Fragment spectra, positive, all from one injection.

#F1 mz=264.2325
strong (>30%): 60.0442 [C2H6NO+] 81.0697 [C6H9+ loss of C11H21NO] 121.1011 [C9H13+ loss of C8H17NO]
medium (5-30%): 67.0540 [C5H7+ loss of C12H23NO] 69.0697 [C5H9+ loss of C12H21NO] 93.0697 [C7H9+ loss of C10H21NO] 95.0854 [C7H11+ loss of C10H19NO] 107.0854 [C8H11+ loss of C9H19NO] 109.1010 [C8H13+ loss of C9H17NO] 123.1167 [C9H15+ loss of C8H15NO] 135.1168 [C10H15+ loss of C7H15NO] 149.1325 [C11H17+ loss of C6H13NO]
weak (<5%): 55.0541 [C4H7+] 57.0698 79.0541 [C6H7+ loss of C11H23NO] 83.0854 91.0540 97.1010 205.1952
Annotation: Composition C17H30NO+; not identified further. Elutes at 12.3 min.

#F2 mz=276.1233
strong (>30%): 98.0599 [C5H8NO+ loss of C10H10O3] 190.0259 [C10H6O4+•] 205.0495 [C11H9O4+ loss of C4H9N]
medium (5-30%): 70.0650 [C4H8N+] 147.0439 [C9H7O2+ loss of C6H11NO2] 162.0311 175.0390 [C10H7O3+ loss of C5H11NO]
weak (<5%): 72.0807 119.0490
Annotation: Composition C15H18NO4+; not identified further. Elutes at 12.3 min.

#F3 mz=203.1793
strong (>30%): 69.0697 [C5H9+ loss of C10H14] 81.0697 [C6H9+ loss of C9H14] 91.0541 [C7H7+ loss of C8H16] 95.0854 [C7H11+ loss of C8H12] 105.0697 [C8H9+ loss of C7H14] 119.0855 [C9H11+ loss of C6H12] 133.1012 [C10H13+ loss of C5H10] 147.1169 [C11H15+ loss of C4H8]
medium (5-30%): 55.0541 [C4H7+ loss of C11H16] 67.0541 [C5H7+ loss of C10H16] 79.0541 [C6H7+ loss of C9H16] 93.0697 [C7H9+ loss of C8H14] 107.0854 [C8H11+ loss of C7H12] 109.1011 [C8H13+ loss of C7H10] 121.1012 [C9H13+ loss of C6H10] 131.0855 [C10H11+ loss of C5H12] 145.1013 [C11H13+ loss of C4H10] 160.1248 [C12H16+•] 161.1326 [C12H17+ loss of C3H6] 203.1796 [C15H23+ precursor]
weak (<5%): 57.0698 83.0853 95.0490 117.0699 123.1168 [C9H15+ loss of C6H8] 135.1168 159.1169 [C12H15+ loss of C3H8]
Annotation: Composition C15H23+; not identified further. Elutes at 12.3 min.

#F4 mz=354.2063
strong (>30%): 135.0440 [C8H7O2+]
medium (5-30%): 70.0650 [C4H8N+] 72.0807 [C4H10N+] 84.0807 [C5H10N+] 98.0600 [C5H8NO+] 131.0491 [C9H7O+] 161.0597 [C10H9O2+ loss of C12H19NO] 185.0961 [C13H13O+ loss of C9H15NO2] 215.1069 [C14H15O2+ loss of C8H13NO] 354.2061 [C22H28NO3+ precursor]
weak (<5%): 79.0541 91.0541 103.0541 [C8H7+] 117.0699 126.0913 133.1012 145.0648 152.1070 161.0960 173.0598 175.0755 [C11H11O2+ loss of C11H17NO] 185.0598 187.0755
Annotation: Composition C22H28NO3+; not identified further. Likely class: Benzodioxoles. Elutes at 12.3 min.

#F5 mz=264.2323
strong (>30%): 60.0443 [C2H6NO+] 81.0697 [C6H9+ loss of C11H21NO] 121.1012 [C9H13+ loss of C8H17NO] 122.1046
medium (5-30%): 61.0477 69.0697 [C5H9+ loss of C12H21NO] 82.0731 93.0698 [C7H9+ loss of C10H21NO] 94.0732 95.0854 [C7H11+ loss of C10H19NO] 96.0888 107.0854 [C8H11+ loss of C9H19NO] 108.0889 109.1011 [C8H13+ loss of C9H17NO] 110.1046 149.1326 [C11H17+ loss of C6H13NO] 150.1361
weak (<5%): 55.0541 [C4H7+] 57.0698 67.0541 79.0541 [C6H7+ loss of C11H23NO] 80.0575 123.1169 124.1203 135.1169 [C10H15+ loss of C7H15NO] 136.1204 206.1990
Annotation: C17H30NO+; most likely C17H29NO as [M+H]+. No structure assigned. Elutes at 12.3 min.

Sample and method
Organism or sample type: Piper
Mass spectrometer: Orbitrap ID-X
Preparation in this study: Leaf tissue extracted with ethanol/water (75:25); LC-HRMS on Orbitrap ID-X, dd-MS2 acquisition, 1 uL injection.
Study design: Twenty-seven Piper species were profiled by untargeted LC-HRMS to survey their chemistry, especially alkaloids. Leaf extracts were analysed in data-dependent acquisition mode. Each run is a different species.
This injection: material: leaf; extract: ethanol/water 75:25; method: LC-HRMS Orbitrap ID-X, dd-MS2, 1 uL injection
Study: Piper Plants LC-HRMS Screening
MassIVE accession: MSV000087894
